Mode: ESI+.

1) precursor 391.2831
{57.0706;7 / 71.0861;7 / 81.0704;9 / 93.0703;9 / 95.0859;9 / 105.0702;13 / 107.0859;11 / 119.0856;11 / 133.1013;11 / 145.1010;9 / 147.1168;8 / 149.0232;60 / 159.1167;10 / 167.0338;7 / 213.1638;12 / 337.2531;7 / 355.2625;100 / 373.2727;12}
Composition C24H39O4+; not identified further. Likely class: Steroids and steroid derivatives. (p = 1.00). RT 2.7 min.
Structure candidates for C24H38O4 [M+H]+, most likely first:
  CC(CCC(=O)O)C1CCC2C3CC(=O)C4CC(O)CCC4(C)C3CCC12C, p=0.11
  3beta-Hydroxy-11-oxo-5beta-cholan-24-oic Acid, CC(CCC(=O)O)C1CCC2C3CCC4CC(O)CCC4(C)C3C(=O)CC12C, p=0.06
  3beta,7beta-Dihydroxychol-5-en-24-oic Acid, CC(CCC(=O)O)C1CCC2C3C(O)C=C4CC(O)CCC4(C)C3CCC12C, p=0.06
  3alpha,12beta-Dihydroxy-5beta-chol-9(11)-en-24-oic Acid, CC(CCC(=O)O)C1CCC2C3CCC4CC(O)CCC4(C)C3=CC(O)C12C, p=0.05
  CC(CCC(=O)O)C1CCC2C3C4OC4C4CC(O)CCC4(C)C3CCC12C, p=0.03
  other, p=0.69
Peaks:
  m/z 57.0706 C4H9+
  m/z 71.0861 C5H11+
  m/z 81.0704 C6H9+
  m/z 93.0703 C7H9+
  m/z 95.0859 C7H11+
  m/z 105.0702 C8H9+
  m/z 107.0859 C8H11+
  m/z 119.0856 C9H11+
  m/z 133.1013 C10H13+
  m/z 145.1010 C11H13+
  m/z 147.1168 C11H15+
  m/z 149.0232 C8H5O3+
  m/z 159.1167 C12H15+
  m/z 167.0338 C8H7O4+
  m/z 213.1638 C16H21+ loss of C8H18O4
  m/z 337.2531 C24H33O+ loss of 3 H2O
  m/z 355.2625 C24H35O2+ loss of 2 H2O

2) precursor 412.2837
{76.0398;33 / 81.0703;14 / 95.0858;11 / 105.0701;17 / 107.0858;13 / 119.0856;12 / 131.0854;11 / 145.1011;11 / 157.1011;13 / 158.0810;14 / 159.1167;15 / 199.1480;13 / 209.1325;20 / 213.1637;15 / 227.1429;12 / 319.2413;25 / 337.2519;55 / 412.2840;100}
Composition C26H38NO3+; not identified further. Likely class: Steroids and steroid derivatives. May be an in-source fragment. (p = 0.99). RT 2.6 min.
Peaks:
  m/z 76.0398 C2H6NO2+
  m/z 81.0703 C6H9+
  m/z 95.0858 C7H11+
  m/z 105.0701 C8H9+
  m/z 107.0858 C8H11+
  m/z 119.0856 C9H11+
  m/z 131.0854 C10H11+
  m/z 145.1011 C11H13+
  m/z 157.1011 C12H13+
  m/z 158.0810 C7H12NO3+
  m/z 159.1167 C12H15+
  m/z 199.1480 C15H19+
  m/z 209.1325 C16H17+
  m/z 213.1637 C16H21+ loss of C10H17NO3
  m/z 227.1429 C16H19O+ loss of C10H19NO2
  m/z 319.2413 C24H31+ loss of C2H7NO3
  m/z 337.2519 C24H33O+ loss of C2H5NO2
  m/z 412.2840 C26H38NO3+ precursor

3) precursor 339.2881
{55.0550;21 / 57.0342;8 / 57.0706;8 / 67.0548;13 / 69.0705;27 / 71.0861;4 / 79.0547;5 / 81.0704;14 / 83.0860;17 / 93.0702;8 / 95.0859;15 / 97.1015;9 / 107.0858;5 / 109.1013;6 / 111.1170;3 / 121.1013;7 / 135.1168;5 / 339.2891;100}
Likely formula C21H40O4 ([M+H-H2O]+, ion C21H39O3+). Likely class: Glycerolipids. (p = 0.98). RT 2.9 min.
Peaks:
  m/z 55.0550 C4H7+
  m/z 57.0342 C3H5O+
  m/z 57.0706 C4H9+
  m/z 67.0548 C5H7+
  m/z 69.0705 C5H9+
  m/z 71.0861 C5H11+
  m/z 79.0547 C6H7+
  m/z 81.0704 C6H9+
  m/z 83.0860 C6H11+
  m/z 93.0702 C7H9+
  m/z 95.0859 C7H11+
  m/z 97.1015 C7H13+
  m/z 107.0858 C8H11+
  m/z 109.1013 C8H13+
  m/z 111.1170 C8H15+
  m/z 121.1013 C9H13+
  m/z 135.1168 C10H15+
  m/z 339.2891 C21H39O3+ precursor

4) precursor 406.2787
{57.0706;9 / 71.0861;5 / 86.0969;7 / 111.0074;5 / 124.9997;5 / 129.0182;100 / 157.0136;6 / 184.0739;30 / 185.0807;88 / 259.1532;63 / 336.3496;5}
Likely formula C20H36O7 ([M+NH4]+, ion C20H40NO7+). Likely class: Carboxylic acids and derivatives. (p = 0.97). RT 3.1 min.
Structure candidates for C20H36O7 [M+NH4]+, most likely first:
  CCCCCCOC(=O)C(O)(CC(=O)OCCCC)CC(=O)OCCCC, p=0.28
  CCCCCCOC(=O)CC(O)(CC(=O)OCCCC)C(=O)OCCCC (in silico), p=0.15
  tributyl 2-ethoxypropane-1,2,3-tricarboxylate, CCCCOC(=O)CC(CC(=O)OCCCC)(OCC)C(=O)OCCCC, p=0.04
  other, p=0.53
Peaks:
  m/z 57.0706 C4H9+
  m/z 71.0861 C5H11+
  m/z 111.0074 C5H3O3+
  m/z 129.0182 C5H5O4+
  m/z 157.0136 C6H5O5+
  m/z 184.0739 C9H12O4+•
  m/z 185.0807 C9H13O4+

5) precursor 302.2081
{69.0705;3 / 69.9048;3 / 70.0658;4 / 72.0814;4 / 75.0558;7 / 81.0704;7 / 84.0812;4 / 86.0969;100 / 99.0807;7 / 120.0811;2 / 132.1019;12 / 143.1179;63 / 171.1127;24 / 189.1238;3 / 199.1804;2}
Likely formula C14H27N3O4 ([M+H]+, ion C14H28N3O4+). (p = 0.97). RT 2.3 min.
Structure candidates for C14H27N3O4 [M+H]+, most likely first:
  Gly-Ile-Ile, CCC(C)C(NC(=O)C(NC(=O)CN)C(C)CC)C(=O)O, p=0.17
  Gly-Leu-Ile, CCC(C)C(NC(=O)C(CC(C)C)NC(=O)CN)C(=O)O, p=0.05
  Gly-Ile-Leu, CCC(C)C(NC(=O)CN)C(=O)NC(CC(C)C)C(=O)O, p=0.04
  other, p=0.74
Peaks:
  m/z 70.0658 C4H8N+
  m/z 72.0814 C4H10N+
  m/z 75.0558 C2H7N2O+
  m/z 81.0704 C6H9+
  m/z 86.0969 C5H12N+
  m/z 99.0807 C6H11O+
  m/z 132.1019 C6H14NO2+ loss of C8H14N2O2
  m/z 143.1179 C7H15N2O+ loss of C7H13NO3
  m/z 171.1127 C8H15N2O2+ loss of C6H13NO2

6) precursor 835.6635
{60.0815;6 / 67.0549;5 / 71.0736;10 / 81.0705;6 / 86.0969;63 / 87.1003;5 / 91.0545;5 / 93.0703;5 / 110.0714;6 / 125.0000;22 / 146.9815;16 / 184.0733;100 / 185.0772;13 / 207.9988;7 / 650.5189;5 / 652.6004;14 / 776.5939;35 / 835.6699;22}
Composition C47H93N2NaO6P+; not identified further. Likely class: Sphingolipids. (p = 0.92). RT 3.8 min.
Peaks:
  m/z 60.0815 C3H10N+
  m/z 67.0549 C5H7+
  m/z 81.0705 C6H9+
  m/z 86.0969 C5H12N+
  m/z 91.0545 C7H7+
  m/z 93.0703 C7H9+
  m/z 146.9815 C2H5NaO4P+
  m/z 207.9988 C3H8NNaO6P+
  m/z 652.6004 C42H79NNaO2+ loss of C5H14NO4P
  m/z 776.5939 C44H84NNaO6P+ loss of C3H9N
  m/z 835.6699 C47H93N2NaO6P+ precursor

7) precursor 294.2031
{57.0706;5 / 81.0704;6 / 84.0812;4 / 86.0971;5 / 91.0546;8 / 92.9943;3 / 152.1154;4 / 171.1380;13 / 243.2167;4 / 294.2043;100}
Composition C15H29NNaO3+; not identified further. This ion alone may not settle the call. (p = 0.97). RT 2.7 min.
Peaks:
  m/z 57.0706 C4H9+
  m/z 81.0704 C6H9+
  m/z 84.0812 C5H10N+
  m/z 86.0971 C5H12N+
  m/z 91.0546 C7H7+
  m/z 92.9943 C3H2NaO2+
  m/z 171.1380 C10H19O2+ loss of C5H10NNaO
  m/z 294.2043 C15H29NNaO3+ precursor

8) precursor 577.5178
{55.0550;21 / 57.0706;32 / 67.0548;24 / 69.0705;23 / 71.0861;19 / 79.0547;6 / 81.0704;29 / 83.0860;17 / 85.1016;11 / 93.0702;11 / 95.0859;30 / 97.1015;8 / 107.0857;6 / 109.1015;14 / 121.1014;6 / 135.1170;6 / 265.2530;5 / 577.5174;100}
Best ion formula, uncertain: C37H69O4+. RT 3.6 min.
Peaks:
  m/z 55.0550 C4H7+
  m/z 57.0706 C4H9+
  m/z 67.0548 C5H7+
  m/z 69.0705 C5H9+
  m/z 71.0861 C5H11+
  m/z 79.0547 C6H7+
  m/z 81.0704 C6H9+
  m/z 83.0860 C6H11+
  m/z 85.1016 C6H13+
  m/z 93.0702 C7H9+
  m/z 95.0859 C7H11+
  m/z 97.1015 C7H13+
  m/z 107.0857 C8H11+
  m/z 109.1015 C8H13+
  m/z 121.1014 C9H13+
  m/z 135.1170 C10H15+
  m/z 265.2530 C18H33O+
  m/z 577.5174 C37H69O4+ precursor

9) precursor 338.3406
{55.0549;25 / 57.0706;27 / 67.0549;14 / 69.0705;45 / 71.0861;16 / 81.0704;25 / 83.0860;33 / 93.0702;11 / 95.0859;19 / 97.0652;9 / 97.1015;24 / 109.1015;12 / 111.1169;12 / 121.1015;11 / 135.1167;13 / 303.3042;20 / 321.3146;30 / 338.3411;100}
Composition C22H44NO+; not identified further. Likely class: Fatty Acyls. (p = 1.00). RT 3.2 min.
Peaks:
  m/z 55.0549 C4H7+
  m/z 57.0706 C4H9+
  m/z 67.0549 C5H7+
  m/z 69.0705 C5H9+
  m/z 71.0861 C5H11+
  m/z 81.0704 C6H9+
  m/z 83.0860 C6H11+
  m/z 93.0702 C7H9+
  m/z 95.0859 C7H11+
  m/z 97.0652 C6H9O+
  m/z 97.1015 C7H13+
  m/z 109.1015 C8H13+
  m/z 111.1169 C8H15+
  m/z 121.1015 C9H13+
  m/z 135.1167 C10H15+
  m/z 303.3042 C22H39+ loss of H2O + NH3
  m/z 321.3146 C22H41O+ loss of NH3
  m/z 338.3411 C22H44NO+ precursor

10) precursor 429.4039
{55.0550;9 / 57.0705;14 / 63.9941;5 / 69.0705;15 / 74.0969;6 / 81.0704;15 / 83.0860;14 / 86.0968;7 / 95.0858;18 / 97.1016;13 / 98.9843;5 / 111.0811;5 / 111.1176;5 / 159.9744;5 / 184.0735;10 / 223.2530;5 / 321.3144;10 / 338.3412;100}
Composition C25H53N2O3+; not identified further. (p = 0.97). RT 3.3 min.
Peaks:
  m/z 55.0550 C4H7+
  m/z 57.0705 C4H9+
  m/z 69.0705 C5H9+
  m/z 74.0969 C4H12N+
  m/z 81.0704 C6H9+
  m/z 83.0860 C6H11+
  m/z 86.0968 C5H12N+
  m/z 95.0858 C7H11+
  m/z 97.1016 C7H13+
  m/z 111.0811 C7H11O+
  m/z 111.1176 C8H15+
  m/z 338.3412 C22H44NO+ loss of C3H9NO2

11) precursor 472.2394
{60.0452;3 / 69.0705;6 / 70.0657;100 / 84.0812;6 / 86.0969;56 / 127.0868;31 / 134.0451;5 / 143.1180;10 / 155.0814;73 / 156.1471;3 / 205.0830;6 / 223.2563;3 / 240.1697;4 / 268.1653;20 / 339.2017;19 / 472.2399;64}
Likely formula C20H33N5O8 ([M+H]+, ion C20H34N5O8+). (p = 0.97). RT 1.9 min.
Peaks:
  m/z 69.0705 C5H9+
  m/z 70.0657 C4H8N+
  m/z 84.0812 C5H10N+
  m/z 86.0969 C5H12N+
  m/z 127.0868 C6H11N2O+
  m/z 134.0451 C4H8NO4+
  m/z 143.1180 C7H15N2O+
  m/z 155.0814 C7H11N2O2+
  m/z 205.0830 C7H13N2O5+
  m/z 268.1653 C13H22N3O3+
  m/z 339.2017 C15H31O8+ loss of C5H3N5
  m/z 472.2399 C20H34N5O8+ precursor

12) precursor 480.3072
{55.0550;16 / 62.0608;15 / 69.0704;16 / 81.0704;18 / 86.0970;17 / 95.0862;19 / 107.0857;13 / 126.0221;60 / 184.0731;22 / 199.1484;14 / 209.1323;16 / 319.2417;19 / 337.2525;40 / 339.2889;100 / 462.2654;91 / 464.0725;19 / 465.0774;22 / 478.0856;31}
Composition C23H47NO7P+; not identified further. (p = 0.98). RT 2.8 min.
Peaks:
  m/z 55.0550 C4H7+
  m/z 62.0608 C2H8NO+
  m/z 69.0704 C5H9+
  m/z 81.0704 C6H9+
  m/z 86.0970 C5H12N+
  m/z 95.0862 C7H11+
  m/z 107.0857 C8H11+
  m/z 184.0731 C5H15NO4P+
  m/z 199.1484 C15H19+
  m/z 209.1323 C16H17+
  m/z 319.2417 C17H36O3P+ loss of C6H11NO4
  m/z 337.2525 C17H38O4P+ loss of C6H9NO3
  m/z 339.2889 C21H39O3+ loss of C2H8NO4P

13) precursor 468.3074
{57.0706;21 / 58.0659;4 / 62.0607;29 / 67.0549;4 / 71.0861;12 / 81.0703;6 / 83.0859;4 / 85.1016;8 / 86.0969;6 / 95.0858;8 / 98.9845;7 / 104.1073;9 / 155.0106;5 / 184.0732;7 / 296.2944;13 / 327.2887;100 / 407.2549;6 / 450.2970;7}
Composition C22H47NO7P+; not identified further. (p = 1.00). RT 3.0 min.
Peaks:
  m/z 57.0706 C4H9+
  m/z 58.0659 C3H8N+
  m/z 62.0607 C2H8NO+
  m/z 67.0549 C5H7+
  m/z 71.0861 C5H11+
  m/z 81.0703 C6H9+
  m/z 83.0859 C6H11+
  m/z 85.1016 C6H13+
  m/z 86.0969 C5H12N+
  m/z 95.0858 C7H11+
  m/z 98.9845 H4O4P+
  m/z 104.1073 C5H14NO+
  m/z 155.0106 C3H8O5P+
  m/z 184.0732 C5H15NO4P+
  m/z 296.2944 C19H38NO+ loss of C3H9O6P
  m/z 327.2887 C20H39O3+ loss of C2H8NO4P
  m/z 407.2549 C20H40O6P+ loss of C2H7NO
  m/z 450.2970 C22H45NO6P+ loss of H2O

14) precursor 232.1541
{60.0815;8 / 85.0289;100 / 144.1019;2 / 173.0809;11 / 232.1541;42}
Composition C11H22NO4+; not identified further. Likely class: Fatty Acyls. (p = 1.00). RT 1.0 min.
Peaks:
  m/z 60.0815 C3H10N+ loss of C8H12O4
  m/z 85.0289 C4H5O2+ loss of C7H17NO2
  m/z 173.0809 C8H13O4+ loss of C3H9N
  m/z 232.1541 C11H22NO4+ precursor

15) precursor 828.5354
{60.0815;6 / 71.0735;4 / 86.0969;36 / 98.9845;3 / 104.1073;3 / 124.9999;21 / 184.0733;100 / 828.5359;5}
Composition C42H80NNaO11P+; not identified further. Likely class: Glycerophospholipids. This ion alone may not settle the call. (p = 0.91). RT 3.3 min.
Peaks:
  m/z 60.0815 C3H10N+
  m/z 86.0969 C5H12N+
  m/z 828.5359 C42H80NNaO11P+ precursor

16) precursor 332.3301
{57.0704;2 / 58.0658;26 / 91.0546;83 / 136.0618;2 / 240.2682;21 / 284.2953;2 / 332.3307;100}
Composition C23H42N+; not identified further. Likely class: Benzene and substituted derivatives. (p = 1.00). RT 3.0 min.
Peaks:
  m/z 58.0658 C3H8N+
  m/z 91.0546 C7H7+
  m/z 240.2682 C16H34N+ loss of C7H8
  m/z 332.3307 C23H42N+ precursor

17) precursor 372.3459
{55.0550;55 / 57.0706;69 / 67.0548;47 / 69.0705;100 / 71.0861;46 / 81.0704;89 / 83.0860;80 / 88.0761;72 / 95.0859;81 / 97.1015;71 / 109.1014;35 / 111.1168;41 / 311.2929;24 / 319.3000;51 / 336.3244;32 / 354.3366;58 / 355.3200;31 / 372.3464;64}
Composition C22H46NO3+; not identified further. (p = 0.99). RT 3.0 min.
Peaks:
  m/z 55.0550 C4H7+
  m/z 57.0706 C4H9+
  m/z 67.0548 C5H7+
  m/z 69.0705 C5H9+
  m/z 71.0861 C5H11+
  m/z 81.0704 C6H9+
  m/z 83.0860 C6H11+
  m/z 95.0859 C7H11+
  m/z 97.1015 C7H13+
  m/z 109.1014 C8H13+
  m/z 111.1168 C8H15+
  m/z 319.3000 C22H39O+ loss of 2 H2O + NH3
  m/z 354.3366 C22H44NO2+ loss of H2O
  m/z 355.3200 C22H43O3+ loss of NH3
  m/z 372.3464 C22H46NO3+ precursor

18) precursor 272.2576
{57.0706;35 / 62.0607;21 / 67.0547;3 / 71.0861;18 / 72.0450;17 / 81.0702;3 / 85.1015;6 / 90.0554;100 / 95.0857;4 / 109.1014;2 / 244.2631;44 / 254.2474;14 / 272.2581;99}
Likely formula C16H33NO2 ([M+H]+, ion C16H34NO2+). (p = 0.86). RT 3.0 min.
Peaks:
  m/z 57.0706 C4H9+
  m/z 62.0607 C2H8NO+
  m/z 71.0861 C5H11+
  m/z 72.0450 C3H6NO+
  m/z 85.1015 C6H13+ loss of C10H21NO2
  m/z 90.0554 C3H8NO2+ loss of C13H26
  m/z 244.2631 C15H34NO+ loss of CO
  m/z 254.2474 C16H32NO+ loss of H2O
  m/z 272.2581 C16H34NO2+ precursor

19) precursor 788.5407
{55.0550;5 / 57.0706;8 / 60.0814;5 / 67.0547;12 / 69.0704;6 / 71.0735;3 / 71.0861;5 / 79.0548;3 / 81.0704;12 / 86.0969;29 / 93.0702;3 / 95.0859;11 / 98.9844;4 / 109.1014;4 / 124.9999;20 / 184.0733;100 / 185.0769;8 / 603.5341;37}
phosphatidylserine; PS 36:2; C42H78NO10P; [M+H]+. RT 3.0 min.
Peaks:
  m/z 55.0550 C4H7+
  m/z 57.0706 C4H9+
  m/z 67.0547 C5H7+
  m/z 69.0704 C5H9+
  m/z 71.0861 C5H11+
  m/z 81.0704 C6H9+
  m/z 95.0859 C7H11+
  m/z 603.5341 C39H71O4+ loss of C3H8NO6P

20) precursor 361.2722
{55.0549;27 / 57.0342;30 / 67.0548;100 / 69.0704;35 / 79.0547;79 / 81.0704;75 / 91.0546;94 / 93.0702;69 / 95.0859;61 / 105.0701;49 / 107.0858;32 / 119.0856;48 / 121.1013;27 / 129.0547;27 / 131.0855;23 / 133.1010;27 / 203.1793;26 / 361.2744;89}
Composition C23H37O3+; not identified further. (p = 1.00). RT 2.9 min.
Peaks:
  m/z 55.0549 C4H7+
  m/z 57.0342 C3H5O+
  m/z 67.0548 C5H7+
  m/z 69.0704 C5H9+
  m/z 79.0547 C6H7+
  m/z 81.0704 C6H9+
  m/z 91.0546 C7H7+
  m/z 93.0702 C7H9+
  m/z 95.0859 C7H11+
  m/z 105.0701 C8H9+
  m/z 107.0858 C8H11+
  m/z 119.0856 C9H11+
  m/z 121.1013 C9H13+
  m/z 129.0547 C6H9O3+
  m/z 131.0855 C10H11+
  m/z 133.1010 C10H13+
  m/z 203.1793 C15H23+ loss of C8H14O3
  m/z 361.2744 C23H37O3+ precursor

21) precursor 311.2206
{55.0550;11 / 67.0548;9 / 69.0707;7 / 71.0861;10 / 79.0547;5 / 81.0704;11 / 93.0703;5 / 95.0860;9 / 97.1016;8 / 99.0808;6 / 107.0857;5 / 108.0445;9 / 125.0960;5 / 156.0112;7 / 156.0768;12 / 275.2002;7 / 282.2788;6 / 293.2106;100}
Composition C18H31O4+; not identified further. (p = 1.00). RT 2.9 min.
Peaks:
  m/z 55.0550 C4H7+
  m/z 67.0548 C5H7+
  m/z 69.0707 C5H9+
  m/z 71.0861 C5H11+
  m/z 79.0547 C6H7+
  m/z 81.0704 C6H9+
  m/z 93.0703 C7H9+
  m/z 95.0860 C7H11+
  m/z 97.1016 C7H13+
  m/z 99.0808 C6H11O+
  m/z 107.0857 C8H11+
  m/z 125.0960 C8H13O+ loss of C10H18O3
  m/z 275.2002 C18H27O2+ loss of 2 H2O
  m/z 293.2106 C18H29O3+ loss of H2O

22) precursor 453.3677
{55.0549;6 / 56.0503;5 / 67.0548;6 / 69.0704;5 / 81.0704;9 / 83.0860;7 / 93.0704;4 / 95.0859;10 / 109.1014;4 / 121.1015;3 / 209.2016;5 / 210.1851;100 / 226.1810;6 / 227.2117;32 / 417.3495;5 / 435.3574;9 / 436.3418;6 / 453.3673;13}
Best ion formula, uncertain: C26H49N2O4+. (p = 0.87). RT 2.8 min.
Peaks:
  m/z 55.0549 C4H7+
  m/z 56.0503 C3H6N+
  m/z 67.0548 C5H7+
  m/z 69.0704 C5H9+
  m/z 81.0704 C6H9+
  m/z 83.0860 C6H11+
  m/z 95.0859 C7H11+
  m/z 109.1014 C8H13+
  m/z 209.2016 C13H25N2+
  m/z 210.1851 C13H24NO+
  m/z 226.1810 C13H24NO2+
  m/z 227.2117 C13H27N2O+
  m/z 417.3495 C26H45N2O2+ loss of 2 H2O
  m/z 435.3574 C26H47N2O3+ loss of H2O
  m/z 436.3418 C26H46NO4+ loss of NH3
  m/z 453.3673 C26H49N2O4+ precursor

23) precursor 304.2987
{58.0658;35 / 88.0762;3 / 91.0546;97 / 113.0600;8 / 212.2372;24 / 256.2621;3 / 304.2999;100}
[M]+, C21H38N, CCCCCCCCCCCC[N+](C)(C)Cc1ccccc1, Benzododecinium [level 2] Branching and double-bond position are not determined by this spectrum. (Benzene and substituted derivatives). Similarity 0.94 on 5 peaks. RT 2.9 min.
Peaks:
  m/z 58.0658 C3H8N+
  m/z 91.0546 C7H7+
  m/z 212.2372 C14H30N+ loss of C7H8
  m/z 304.2999 C21H38N+ precursor

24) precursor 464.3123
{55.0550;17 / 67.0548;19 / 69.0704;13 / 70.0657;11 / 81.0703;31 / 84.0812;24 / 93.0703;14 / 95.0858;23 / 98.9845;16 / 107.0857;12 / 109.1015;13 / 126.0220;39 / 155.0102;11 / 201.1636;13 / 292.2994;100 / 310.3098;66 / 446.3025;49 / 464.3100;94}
Level 3: C23H46NO6P | [M+H]+ | LPE O-18:2 or isomer. RT 3.0 min.
Peaks:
  m/z 70.0657 C4H8N+
  m/z 81.0703 C6H9+
  m/z 84.0812 C5H10N+
  m/z 93.0703 C7H9+
  m/z 95.0858 C7H11+
  m/z 98.9845 H4O4P+
  m/z 107.0857 C8H11+
  m/z 109.1015 C8H13+
  m/z 155.0102 C3H8O5P+
  m/z 292.2994 C20H38N+ loss of C3H9O6P
  m/z 310.3098 C20H40NO+ loss of C3H7O5P
  m/z 446.3025 C23H45NO5P+ loss of H2O
  m/z 464.3100 C23H47NO6P+ precursor

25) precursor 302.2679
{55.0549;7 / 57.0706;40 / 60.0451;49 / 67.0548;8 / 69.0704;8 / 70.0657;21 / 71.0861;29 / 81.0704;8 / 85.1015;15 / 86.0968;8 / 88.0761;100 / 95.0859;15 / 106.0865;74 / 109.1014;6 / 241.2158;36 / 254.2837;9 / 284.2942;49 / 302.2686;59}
Likely formula C17H35NO3 ([M+H]+, ion C17H36NO3+). Likely class: Fatty Acyls. (p = 0.97). RT 2.9 min.
Structure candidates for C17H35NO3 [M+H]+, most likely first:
  N,N-bis(2-hydroxyethyl)tridecanamide, CCCCCCCCCCCCC(=O)N(CCO)CCO, p=0.33
  other, p=0.67
Peaks:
  m/z 55.0549 C4H7+
  m/z 57.0706 C4H9+
  m/z 60.0451 C2H6NO+
  m/z 67.0548 C5H7+
  m/z 69.0704 C5H9+
  m/z 70.0657 C4H8N+
  m/z 71.0861 C5H11+
  m/z 81.0704 C6H9+
  m/z 85.1015 C6H13+
  m/z 86.0968 C5H12N+
  m/z 88.0761 C4H10NO+
  m/z 95.0859 C7H11+
  m/z 106.0865 C4H12NO2+ loss of C13H24O
  m/z 109.1014 C8H13+ loss of C9H23NO3
  m/z 241.2158 C15H29O2+ loss of C2H7NO
  m/z 302.2686 C17H36NO3+ precursor

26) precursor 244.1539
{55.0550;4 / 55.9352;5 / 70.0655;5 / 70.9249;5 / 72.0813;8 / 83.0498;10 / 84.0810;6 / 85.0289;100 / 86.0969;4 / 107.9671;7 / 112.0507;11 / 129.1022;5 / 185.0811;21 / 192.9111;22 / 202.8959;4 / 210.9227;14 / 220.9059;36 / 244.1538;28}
Composition C12H22NO4+; not identified further. Likely class: Fatty Acyls. (p = 1.00). RT 1.8 min.
Peaks:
  m/z 70.0655 C4H8N+ loss of C8H14O4
  m/z 72.0813 C4H10N+ loss of C8H12O4
  m/z 83.0498 C5H7O+ loss of C7H15NO3
  m/z 84.0810 C5H10N+ loss of C7H12O4
  m/z 85.0289 C4H5O2+ loss of C8H17NO2
  m/z 185.0811 C9H13O4+ loss of C3H9N
  m/z 244.1538 C12H22NO4+ precursor

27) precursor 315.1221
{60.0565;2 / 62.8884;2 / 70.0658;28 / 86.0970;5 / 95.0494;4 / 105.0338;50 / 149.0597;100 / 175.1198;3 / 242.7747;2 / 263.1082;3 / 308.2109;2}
No annotation. RT 1.5 min.

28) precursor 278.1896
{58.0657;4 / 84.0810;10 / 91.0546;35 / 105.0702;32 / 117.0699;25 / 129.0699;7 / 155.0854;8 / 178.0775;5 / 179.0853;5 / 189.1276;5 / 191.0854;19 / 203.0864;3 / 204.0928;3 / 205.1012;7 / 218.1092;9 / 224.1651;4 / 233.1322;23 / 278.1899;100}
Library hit: Amitriptyline; C20H23N; [M+H]+; c1cccc2c1CCc1ccccc1C2=CCCN(C)C. RT 2.6 min.
Peaks:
  m/z 58.0657 C3H8N+ dimethyliminium
  m/z 84.0810 C5H10N+ loss of C15H14
  m/z 91.0546 C7H7+ benzyl/tropylium
  m/z 105.0702 C8H9+ loss of C12H15N
  m/z 117.0699 C9H9+ loss of C11H15N
  m/z 129.0699 C10H9+ loss of C10H15N
  m/z 155.0854 C12H11+ loss of C8H13N
  m/z 178.0775 C14H10+•
  m/z 179.0853 C14H11+ loss of C6H13N
  m/z 191.0854 C15H11+ loss of C5H13N
  m/z 205.1012 C16H13+ loss of C4H11N
  m/z 218.1092 C17H14+•
  m/z 233.1322 C18H17+ loss of C2H7N
  m/z 278.1899 C20H24N+ precursor

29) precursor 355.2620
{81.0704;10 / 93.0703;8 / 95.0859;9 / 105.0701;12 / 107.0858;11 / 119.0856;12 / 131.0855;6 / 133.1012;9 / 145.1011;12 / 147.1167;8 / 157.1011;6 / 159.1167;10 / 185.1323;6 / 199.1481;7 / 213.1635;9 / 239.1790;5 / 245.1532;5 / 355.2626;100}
Composition C24H35O2+; not identified further. Likely class: Steroids and steroid derivatives. (p = 1.00). RT 2.7 min.
Peaks:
  m/z 81.0704 C6H9+
  m/z 93.0703 C7H9+
  m/z 95.0859 C7H11+
  m/z 105.0701 C8H9+
  m/z 107.0858 C8H11+
  m/z 119.0856 C9H11+
  m/z 131.0855 C10H11+
  m/z 133.1012 C10H13+
  m/z 145.1011 C11H13+
  m/z 147.1167 C11H15+
  m/z 157.1011 C12H13+ loss of C12H22O2
  m/z 159.1167 C12H15+ loss of C12H20O2
  m/z 185.1323 C14H17+ loss of C10H18O2
  m/z 199.1481 C15H19+ loss of C9H16O2
  m/z 213.1635 C16H21+ loss of C8H14O2
  m/z 239.1790 C18H23+ loss of C6H12O2
  m/z 245.1532 C16H21O2+ loss of C8H14
  m/z 355.2626 C24H35O2+ precursor

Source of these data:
Acquired on: Q Exactive Plus
Sample: run type: pooled QC; method: C8 column, positive mode, Q Exactive Plus
Project: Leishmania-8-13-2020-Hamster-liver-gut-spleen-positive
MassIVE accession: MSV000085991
